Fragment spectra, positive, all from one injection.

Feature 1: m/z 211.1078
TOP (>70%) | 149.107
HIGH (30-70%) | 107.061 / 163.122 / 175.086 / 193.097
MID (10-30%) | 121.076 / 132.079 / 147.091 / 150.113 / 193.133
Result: Ion formula C10H15N2O3+; adduct and structure open. (p = 1.00). Retention time: 91 s.
Peaks:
m/z 107.061 C6H7N2+
m/z 121.076 C7H9N2+ loss of C3H6O3
m/z 149.107 C9H13N2+ loss of CH2O3
m/z 175.086 C10H11N2O+ loss of 2 H2O
m/z 193.097 C10H13N2O2+ loss of H2O

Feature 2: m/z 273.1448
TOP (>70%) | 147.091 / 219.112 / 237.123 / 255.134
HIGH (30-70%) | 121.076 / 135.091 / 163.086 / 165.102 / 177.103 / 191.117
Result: Ion C12H21N2O5+, likely [M+H]+ of C12H20N2O5; structure open. Likely class: Diazines. (p = 0.99). Retention time: 97 s.
Peaks:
m/z 121.076 C7H9N2+
m/z 163.086 C9H11N2O+
m/z 165.102 C9H13N2O+
m/z 177.103 C10H13N2O+ loss of C2H8O4
m/z 191.117 C11H15N2O+ loss of CH6O4
m/z 219.112 C12H15N2O2+ loss of 3 H2O
m/z 237.123 C12H17N2O3+ loss of 2 H2O
m/z 255.134 C12H19N2O4+ loss of H2O
Chance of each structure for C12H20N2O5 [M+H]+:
18% 4-[5-(3,4-dihydroxybutyl)pyrazin-2-yl]butane-1,2,3-triol, OCC(O)CCc1cnc(CC(O)C(O)CO)cn1
82% something else

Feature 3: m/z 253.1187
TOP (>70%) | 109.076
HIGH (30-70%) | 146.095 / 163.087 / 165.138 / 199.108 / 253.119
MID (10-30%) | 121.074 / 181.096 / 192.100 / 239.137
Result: Ion C12H17N2O4+, likely [M+H]+ of C12H16N2O4; structure open. (p = 0.80). Retention time: 50 s.
Peaks:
m/z 109.076 C6H9N2+
m/z 146.095 C10H12N+
m/z 163.087 C9H11N2O+ loss of C3H6O3
m/z 165.138 C10H17N2+ loss of C2O4
m/z 181.096 C9H13N2O2+ loss of C3H4O2
m/z 199.108 C9H15N2O3+ loss of C3H2O
m/z 253.119 precursor

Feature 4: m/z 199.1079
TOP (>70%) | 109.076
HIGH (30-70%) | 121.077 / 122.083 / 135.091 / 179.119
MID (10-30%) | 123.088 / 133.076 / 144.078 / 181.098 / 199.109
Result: Ion formula C9H15N2O3+; adduct and structure open. (p = 0.99). Retention time: 36 s.
Peaks:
m/z 109.076 C6H9N2+ loss of C3H6O3
m/z 121.077 C7H9N2+ loss of C2H6O3
m/z 122.083 C7H10N2+•
m/z 133.076 C8H9N2+ loss of CH6O3
m/z 181.098 C9H13N2O2+ loss of H2O
m/z 199.109 precursor

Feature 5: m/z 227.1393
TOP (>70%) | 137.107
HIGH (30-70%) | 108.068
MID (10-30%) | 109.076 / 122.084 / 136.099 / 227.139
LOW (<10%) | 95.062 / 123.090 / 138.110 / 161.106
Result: Ion C11H19N2O3+, likely [M+H]+ of C11H18N2O3; structure open. (p = 0.96). Retention time: 21 s.
Peaks:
m/z 108.068 C6H8N2+•
m/z 109.076 C6H9N2+
m/z 122.084 C7H10N2+•
m/z 123.090 C7H11N2+
m/z 136.099 C8H12N2+•
m/z 137.107 C8H13N2+ loss of C3H6O3
m/z 227.139 precursor

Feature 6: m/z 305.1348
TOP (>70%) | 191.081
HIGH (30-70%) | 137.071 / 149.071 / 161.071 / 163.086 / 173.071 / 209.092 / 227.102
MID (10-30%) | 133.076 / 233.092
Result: Level 3: C12H20N2O7 | [M+H]+ | Deoxyfructosazine or isomer | OC(CO)C(O)Cc1cnc(C(O)C(O)C(O)CO)cn1. Retention time: 25 s.
Peaks:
m/z 133.076 C8H9N2+
m/z 137.071 C7H9N2O+
m/z 149.071 C8H9N2O+
m/z 161.071 C9H9N2O+
m/z 163.086 C9H11N2O+
m/z 173.071 C10H9N2O+
m/z 191.081 C10H11N2O2+
m/z 209.092 C10H13N2O3+ loss of C2H8O4
m/z 227.102 C10H15N2O4+ loss of C2H6O3
m/z 233.092 C12H13N2O3+ loss of H8O4

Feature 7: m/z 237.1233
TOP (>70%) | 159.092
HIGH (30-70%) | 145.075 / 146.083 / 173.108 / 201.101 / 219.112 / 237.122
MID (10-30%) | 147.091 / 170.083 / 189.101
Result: Ion formula C12H17N2O3+; adduct and structure open. (p = 0.99). Retention time: 94 s.
Peaks:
m/z 145.075 C9H9N2+ loss of C3H8O3
m/z 146.083 C9H10N2+•
m/z 159.092 C10H11N2+ loss of C2H6O3
m/z 170.083 C11H10N2+•
m/z 173.108 C11H13N2+ loss of CH2O2 + H2O
m/z 189.101 C11H13N2O+ loss of CH4O2
m/z 201.101 C12H13N2O+ loss of 2 H2O
m/z 219.112 C12H15N2O2+ loss of H2O
m/z 237.122 precursor

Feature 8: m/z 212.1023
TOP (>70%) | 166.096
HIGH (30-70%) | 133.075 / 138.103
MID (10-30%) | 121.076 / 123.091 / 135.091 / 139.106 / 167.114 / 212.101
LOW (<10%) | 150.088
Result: Ion C9H14N3O3+, likely [M+H]+ of C9H13N3O3; structure open. (p = 0.87). Retention time: 52 s.
Peaks:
m/z 121.076 C7H9N2+ loss of C2H5NO3
m/z 123.091 C7H11N2+ loss of C2H3NO3
m/z 133.075 C8H9N2+ loss of CH5NO3
m/z 138.103 C7H12N3+ loss of C2H2O3
m/z 166.096 C8H12N3O+ loss of CH2O2
m/z 212.101 precursor

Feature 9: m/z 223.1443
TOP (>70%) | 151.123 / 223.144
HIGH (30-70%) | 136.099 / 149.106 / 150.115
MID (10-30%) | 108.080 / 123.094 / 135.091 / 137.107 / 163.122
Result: Ion formula C12H19N2O2+; adduct and structure open. (p = 1.00). Retention time: 91 s.
Peaks:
m/z 108.080 C7H10N+
m/z 136.099 C8H12N2+•
m/z 137.107 C8H13N2+ loss of C4H6O2
m/z 149.106 C9H13N2+ loss of C3H6O2
m/z 150.115 C9H14N2+•
m/z 151.123 C9H15N2+ loss of C3H4O2
m/z 163.122 C10H15N2+ loss of C2H4O2
m/z 223.144 precursor

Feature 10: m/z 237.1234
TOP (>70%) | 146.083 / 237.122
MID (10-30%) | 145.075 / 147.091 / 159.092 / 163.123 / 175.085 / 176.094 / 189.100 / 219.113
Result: Ion formula C12H17N2O3+; adduct and structure open. (p = 1.00). Retention time: 68 s.
Peaks:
m/z 146.083 C9H10N2+•
m/z 159.092 C10H11N2+ loss of C2H6O3
m/z 163.123 C10H15N2+ loss of C2H2O3
m/z 175.085 C10H11N2O+ loss of C2H6O2
m/z 176.094 C10H12N2O+•
m/z 219.113 C12H15N2O2+ loss of H2O
m/z 237.122 precursor

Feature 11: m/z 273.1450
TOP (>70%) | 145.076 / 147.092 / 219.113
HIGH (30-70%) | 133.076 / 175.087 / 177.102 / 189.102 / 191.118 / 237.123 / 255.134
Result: Ion C12H21N2O5+, likely [M+H]+ of C12H20N2O5; structure open. Likely class: Diazines. (p = 0.99). Retention time: 99 s.
Peaks:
m/z 133.076 C8H9N2+
m/z 145.076 C9H9N2+
m/z 175.087 C10H11N2O+ loss of C2H10O4
m/z 177.102 C10H13N2O+ loss of C2H8O4
m/z 189.102 C11H13N2O+ loss of CH8O4
m/z 191.118 C11H15N2O+ loss of CH6O4
m/z 219.113 C12H15N2O2+ loss of 3 H2O
m/z 237.123 C12H17N2O3+ loss of 2 H2O
m/z 255.134 C12H19N2O4+ loss of H2O
Chance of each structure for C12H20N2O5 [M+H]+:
18% 4-[5-(3,4-dihydroxybutyl)pyrazin-2-yl]butane-1,2,3-triol, OCC(O)CCc1cnc(CC(O)C(O)CO)cn1
82% something else

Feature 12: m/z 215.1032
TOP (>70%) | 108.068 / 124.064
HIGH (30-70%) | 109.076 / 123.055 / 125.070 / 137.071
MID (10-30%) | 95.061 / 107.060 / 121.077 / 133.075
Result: Ion C9H15N2O4+, likely [M+H]+ of C9H14N2O4; structure open. Likely class: Diazines. (p = 1.00). Retention time: 45 s.
Peaks:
m/z 95.061 C5H7N2+
m/z 107.060 C6H7N2+
m/z 108.068 C6H8N2+•
m/z 109.076 C6H9N2+
m/z 121.077 C7H9N2+ loss of C2H6O4
m/z 123.055 C6H7N2O+ loss of C3H8O3
m/z 124.064 C6H8N2O+•
m/z 125.070 C6H9N2O+ loss of C3H6O3
m/z 133.075 C8H9N2+ loss of CH6O4
m/z 137.071 C7H9N2O+ loss of C2H6O3
Chance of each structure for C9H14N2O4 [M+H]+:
21% 1-(6-methylpyrazin-2-yl)butane-1,2,3,4-tetrol, Cc1cncc(C(O)C(O)C(O)CO)n1
11% 1-(5-methylpyrazin-2-yl)butane-1,2,3,4-tetrol, Cc1cnc(C(O)C(O)C(O)CO)cn1
68% something else

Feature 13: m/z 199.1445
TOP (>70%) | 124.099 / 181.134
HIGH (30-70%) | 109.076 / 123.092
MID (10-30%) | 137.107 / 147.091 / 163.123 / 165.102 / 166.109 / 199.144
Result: Ion formula C10H19N2O2+; adduct and structure open. (p = 0.99). Retention time: 70 s.
Peaks:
m/z 109.076 C6H9N2+ loss of C4H10O2
m/z 123.092 C7H11N2+ loss of C3H8O2
m/z 137.107 C8H13N2+ loss of C2H6O2
m/z 163.123 C10H15N2+ loss of 2 H2O
m/z 165.102 C9H13N2O+ loss of CH6O
m/z 166.109 C9H14N2O+•
m/z 181.134 C10H17N2O+ loss of H2O
m/z 199.144 precursor

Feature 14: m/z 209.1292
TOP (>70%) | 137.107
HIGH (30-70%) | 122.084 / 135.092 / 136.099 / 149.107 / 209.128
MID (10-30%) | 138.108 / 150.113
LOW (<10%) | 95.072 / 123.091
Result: Ion formula C11H17N2O2+; adduct and structure open. (p = 0.98). Retention time: 59 s.
Peaks:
m/z 122.084 C7H10N2+•
m/z 123.091 C7H11N2+ loss of C4H6O2
m/z 136.099 C8H12N2+•
m/z 137.107 C8H13N2+ loss of C3H4O2
m/z 149.107 C9H13N2+ loss of C2H4O2
m/z 209.128 precursor

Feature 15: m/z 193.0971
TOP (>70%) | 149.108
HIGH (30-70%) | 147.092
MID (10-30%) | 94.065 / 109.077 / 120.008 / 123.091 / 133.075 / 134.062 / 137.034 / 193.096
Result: Ion C10H13N2O2+, likely [M+H]+ of C10H12N2O2; structure open. (p = 0.91). Retention time: 92 s.
Peaks:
m/z 94.065 C6H8N+ loss of C4H5NO2
m/z 109.077 C6H9N2+ loss of C4H4O2
m/z 123.091 C7H11N2+ loss of C3H2O2
m/z 133.075 C8H9N2+ loss of C2H4O2
m/z 137.034 C6H5N2O2+ loss of C4H8
m/z 149.108 C9H13N2+ loss of CO2
m/z 193.096 precursor

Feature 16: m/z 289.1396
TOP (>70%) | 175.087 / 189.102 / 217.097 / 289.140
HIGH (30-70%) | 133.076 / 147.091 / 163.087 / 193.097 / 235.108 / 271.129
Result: Ion C12H21N2O6+, likely [M+H]+ of C12H20N2O6; structure open. (p = 1.00). Retention time: 46 s.
Peaks:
m/z 133.076 C8H9N2+
m/z 163.087 C9H11N2O+
m/z 175.087 C10H11N2O+
m/z 189.102 C11H13N2O+
m/z 193.097 C10H13N2O2+ loss of C2H8O4
m/z 217.097 C12H13N2O2+ loss of H8O4
m/z 235.108 C12H15N2O3+ loss of 3 H2O
m/z 271.129 C12H19N2O5+ loss of H2O
m/z 289.140 precursor
Chance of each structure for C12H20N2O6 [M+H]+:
9% 4-[6-(2,3,4-trihydroxybutyl)pyrazin-2-yl]butane-1,2,3-triol, OCC(O)C(O)Cc1cncc(CC(O)C(O)CO)n1
6% 4-[5-(2,3,4-trihydroxybutyl)pyrazin-2-yl]butane-1,2,3-triol, OCC(O)C(O)Cc1cnc(CC(O)C(O)CO)cn1 (in silico)
85% something else

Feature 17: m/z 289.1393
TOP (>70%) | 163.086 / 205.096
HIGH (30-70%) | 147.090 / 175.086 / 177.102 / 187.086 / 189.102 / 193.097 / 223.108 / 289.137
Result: Ion C12H21N2O6+, likely [M+H]+ of C12H20N2O6; structure open. (p = 0.99). Retention time: 33 s.
Peaks:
m/z 163.086 C9H11N2O+
m/z 175.086 C10H11N2O+
m/z 177.102 C10H13N2O+
m/z 187.086 C11H11N2O+
m/z 189.102 C11H13N2O+
m/z 193.097 C10H13N2O2+ loss of C2H8O4
m/z 205.096 C11H13N2O2+ loss of CH8O4
m/z 223.108 C11H15N2O3+ loss of CH6O3
m/z 289.137 precursor

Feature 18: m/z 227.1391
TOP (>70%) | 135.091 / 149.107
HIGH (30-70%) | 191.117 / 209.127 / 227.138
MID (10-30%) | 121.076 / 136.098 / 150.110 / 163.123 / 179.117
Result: Ion C11H19N2O3+, likely [M+H]+ of C11H18N2O3; structure open. (p = 0.99). Retention time: 39 s.
Peaks:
m/z 121.076 C7H9N2+
m/z 136.098 C8H12N2+•
m/z 149.107 C9H13N2+ loss of C2H6O3
m/z 163.123 C10H15N2+ loss of CH2O2 + H2O
m/z 179.117 C10H15N2O+ loss of CH4O2
m/z 191.117 C11H15N2O+ loss of 2 H2O
m/z 209.127 C11H17N2O2+ loss of H2O
m/z 227.138 precursor

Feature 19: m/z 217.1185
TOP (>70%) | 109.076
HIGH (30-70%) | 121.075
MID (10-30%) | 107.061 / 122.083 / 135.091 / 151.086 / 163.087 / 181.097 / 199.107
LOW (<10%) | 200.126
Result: Ion C9H17N2O4+, likely [M+H]+ of C9H16N2O4; structure open. (p = 0.97). Retention time: 20 s.
Peaks:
m/z 107.061 C6H7N2+
m/z 109.076 C6H9N2+
m/z 121.075 C7H9N2+ loss of C2H8O4
m/z 122.083 C7H10N2+•
m/z 151.086 C8H11N2O+ loss of CH6O3
m/z 163.087 C9H11N2O+ loss of 3 H2O
m/z 181.097 C9H13N2O2+ loss of 2 H2O
m/z 199.107 C9H15N2O3+ loss of H2O

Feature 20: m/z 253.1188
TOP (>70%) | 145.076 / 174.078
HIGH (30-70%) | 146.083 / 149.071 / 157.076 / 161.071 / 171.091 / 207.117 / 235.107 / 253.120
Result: Ion C12H17N2O4+, likely [M+H]+ of C12H16N2O4; structure open. (p = 0.82). Retention time: 60 s.
Peaks:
m/z 145.076 C9H9N2+
m/z 146.083 C9H10N2+•
m/z 149.071 C8H9N2O+
m/z 157.076 C10H9N2+ loss of C2H8O4
m/z 161.071 C9H9N2O+ loss of C3H8O3
m/z 171.091 C11H11N2+ loss of CH6O4
m/z 174.078 C10H10N2O+•
m/z 235.107 C12H15N2O3+ loss of H2O
m/z 253.120 precursor

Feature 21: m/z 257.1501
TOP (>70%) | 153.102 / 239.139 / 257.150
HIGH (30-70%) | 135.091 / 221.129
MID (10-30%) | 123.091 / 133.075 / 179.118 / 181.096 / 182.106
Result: Best ion formula, uncertain: C12H21N2O4+. (p = 0.64). Retention time: 61 s.
Peaks:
m/z 123.091 C7H11N2+
m/z 133.075 C8H9N2+
m/z 153.102 C8H13N2O+
m/z 179.118 C10H15N2O+ loss of C2H6O3
m/z 181.096 C9H13N2O2+ loss of C3H8O2
m/z 182.106 C9H14N2O2+•
m/z 221.129 C12H17N2O2+ loss of 2 H2O
m/z 239.139 C12H19N2O3+ loss of H2O
m/z 257.150 precursor
Chance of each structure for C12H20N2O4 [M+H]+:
12% 4-[5-(3,4-dihydroxybutyl)pyrazin-2-yl]butane-1,2-diol, OCC(O)CCc1cnc(CCC(O)CO)cn1
88% something else

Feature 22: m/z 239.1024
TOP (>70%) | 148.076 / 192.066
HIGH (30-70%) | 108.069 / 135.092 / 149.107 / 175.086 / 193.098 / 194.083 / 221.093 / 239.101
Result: Ion formula C11H15N2O4+; adduct and structure open. (p = 0.93). Retention time: 84 s.
Peaks:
m/z 108.069 C6H8N2+•
m/z 148.076 C9H10NO+ loss of C2H5NO3
m/z 149.107 C9H13N2+ loss of C2H2O4
m/z 175.086 C10H11N2O+ loss of CH2O2 + H2O
m/z 192.066 C10H10NO3+ loss of CH5NO
m/z 193.098 C10H13N2O2+ loss of CH2O2
m/z 194.083 C10H12NO3+ loss of CH3NO
m/z 221.093 C11H13N2O3+ loss of H2O
m/z 239.101 precursor

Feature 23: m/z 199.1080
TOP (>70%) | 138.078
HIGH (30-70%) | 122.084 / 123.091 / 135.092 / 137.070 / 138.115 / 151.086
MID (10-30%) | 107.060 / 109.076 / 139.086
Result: Ion C9H15N2O3+, likely [M+H]+ of C9H14N2O3; structure open. (p = 0.98). Retention time: 59 s.
Peaks:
m/z 107.060 C6H7N2+ loss of C3H8O3
m/z 109.076 C6H9N2+ loss of C3H6O3
m/z 122.084 C7H10N2+•
m/z 123.091 C7H11N2+ loss of C2H4O3
m/z 137.070 C7H9N2O+ loss of C2H6O2
m/z 138.078 C7H10N2O+•
m/z 139.086 C7H11N2O+ loss of C2H4O2
m/z 151.086 C8H11N2O+ loss of CH4O2

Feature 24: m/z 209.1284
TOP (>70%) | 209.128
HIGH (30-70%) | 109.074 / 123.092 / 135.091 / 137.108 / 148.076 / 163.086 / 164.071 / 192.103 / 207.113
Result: Ion formula C11H17N2O2+; adduct and structure open. (p = 0.98). Retention time: 47 s.
Peaks:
m/z 123.092 C7H11N2+ loss of C4H6O2
m/z 137.108 C8H13N2+ loss of C3H4O2
m/z 148.076 C9H10NO+ loss of C2H7NO
m/z 163.086 C9H11N2O+ loss of C2H6O
m/z 164.071 C9H10NO2+ loss of C2H7N
m/z 192.103 C11H14NO2+ loss of NH3
m/z 209.128 precursor

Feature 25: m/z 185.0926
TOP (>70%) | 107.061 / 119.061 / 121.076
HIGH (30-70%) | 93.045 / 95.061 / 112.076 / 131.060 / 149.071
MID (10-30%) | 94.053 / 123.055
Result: Ion C8H13N2O3+, likely [M+H]+ of C8H12N2O3; structure open. (p = 0.99). Retention time: 45 s.
Peaks:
m/z 93.045 C5H5N2+ loss of C3H8O3
m/z 94.053 C5H6N2+•
m/z 95.061 C5H7N2+ loss of C3H6O3
m/z 107.061 C6H7N2+ loss of C2H6O3
m/z 112.076 C6H10NO+ loss of C2H3NO2
m/z 119.061 C7H7N2+ loss of CH6O3
m/z 121.076 C7H9N2+ loss of CH2O2 + H2O
m/z 123.055 C6H7N2O+ loss of C2H6O2
m/z 131.060 C8H7N2+ loss of 3 H2O
m/z 149.071 C8H9N2O+ loss of 2 H2O
Chance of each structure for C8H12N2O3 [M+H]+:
49% 4-pyrazin-2-ylbutane-1,2,3-triol, OCC(O)C(O)Cc1cnccn1
4% 3-[3-(hydroxymethyl)pyrazin-2-yl]propane-1,2-diol, OCc1nccnc1CC(O)CO
47% something else

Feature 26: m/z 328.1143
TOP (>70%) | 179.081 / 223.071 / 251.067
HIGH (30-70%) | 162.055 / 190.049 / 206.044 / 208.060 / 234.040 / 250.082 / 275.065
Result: Ion C13H18N3O7+, likely [M+H]+ of C13H17N3O7; structure open. (p = 0.90). Retention time: 30 s.
Peaks:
m/z 162.055 C9H8NO2+
m/z 179.081 C9H11N2O2+
m/z 190.049 C10H8NO3+
m/z 206.044 C10H8NO4+
m/z 208.060 C10H10NO4+
m/z 223.071 C10H11N2O4+
m/z 234.040 C11H8NO5+ loss of C2H10N2O2
m/z 250.082 C11H12N3O4+ loss of C2H6O3
m/z 251.067 C11H11N2O5+ loss of C2H7NO2
m/z 275.065 C13H11N2O5+ loss of 2 H2O + NH3

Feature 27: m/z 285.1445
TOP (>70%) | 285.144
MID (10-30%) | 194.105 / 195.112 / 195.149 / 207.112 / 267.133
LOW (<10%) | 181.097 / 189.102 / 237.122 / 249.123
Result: Ion C13H21N2O5+, likely [M+H]+ of C13H20N2O5; structure open. (p = 0.91). Retention time: 95 s.
Peaks:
m/z 181.097 C9H13N2O2+
m/z 189.102 C11H13N2O+ loss of C2H8O4
m/z 194.105 C10H14N2O2+•
m/z 195.112 C10H15N2O2+ loss of C3H6O3
m/z 195.149 C11H19N2O+ loss of C2H2O4
m/z 207.112 C11H15N2O2+ loss of C2H6O3
m/z 237.122 C12H17N2O3+ loss of CH4O2
m/z 249.123 C13H17N2O3+ loss of 2 H2O
m/z 267.133 C13H19N2O4+ loss of H2O
m/z 285.144 precursor

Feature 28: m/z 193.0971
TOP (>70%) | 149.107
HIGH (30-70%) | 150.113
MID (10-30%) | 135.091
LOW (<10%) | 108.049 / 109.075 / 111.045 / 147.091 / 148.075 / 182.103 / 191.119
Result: Ion C10H13N2O2+, likely [M+H]+ of C10H12N2O2; structure open. (p = 0.97). Retention time: 82 s.
Peaks:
m/z 111.045 C6H7O2+ loss of C4H6N2
m/z 148.075 C9H10NO+ loss of CH3NO
m/z 149.107 C9H13N2+ loss of CO2

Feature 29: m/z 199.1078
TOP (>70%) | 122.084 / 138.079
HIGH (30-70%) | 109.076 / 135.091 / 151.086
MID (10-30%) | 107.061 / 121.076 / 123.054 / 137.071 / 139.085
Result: Ion formula C9H15N2O3+; adduct and structure open. (p = 1.00). Retention time: 53 s.
Peaks:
m/z 107.061 C6H7N2+ loss of C3H8O3
m/z 109.076 C6H9N2+ loss of C3H6O3
m/z 121.076 C7H9N2+ loss of C2H6O3
m/z 122.084 C7H10N2+•
m/z 123.054 C6H7N2O+ loss of C3H8O2
m/z 137.071 C7H9N2O+ loss of C2H6O2
m/z 138.079 C7H10N2O+•
m/z 151.086 C8H11N2O+ loss of CH4O2

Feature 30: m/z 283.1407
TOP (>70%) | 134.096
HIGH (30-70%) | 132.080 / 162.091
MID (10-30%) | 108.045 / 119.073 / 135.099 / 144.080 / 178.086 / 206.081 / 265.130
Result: Ion C12H19N4O4+, likely [M+H]+ of C12H18N4O4; structure open. Likely class: Carboxylic acids and derivatives. (p = 0.93). Retention time: 81 s.
Peaks:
m/z 108.045 C6H6NO+
m/z 119.073 C8H9N+•
m/z 132.080 C9H10N+
m/z 134.096 C9H12N+
m/z 144.080 C10H10N+
m/z 162.091 C10H12NO+
m/z 178.086 C10H12NO2+
m/z 206.081 C11H12NO3+ loss of CH7N3O
m/z 265.130 C12H17N4O3+ loss of H2O

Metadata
Organism: Solanum tuberosum
Instrument: maXis Impact
Preparation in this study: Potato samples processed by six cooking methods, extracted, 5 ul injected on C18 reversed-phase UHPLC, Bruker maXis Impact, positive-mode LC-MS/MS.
This injection: strain: Russet Burbank; flesh color: White; treatment: Chips; method: C18 reversed-phase, positive polarity, maXis Impact; material: potato tuber
Data set: Potato Metabolites - C18-LC-MS/MS - Positive Polarity
Repository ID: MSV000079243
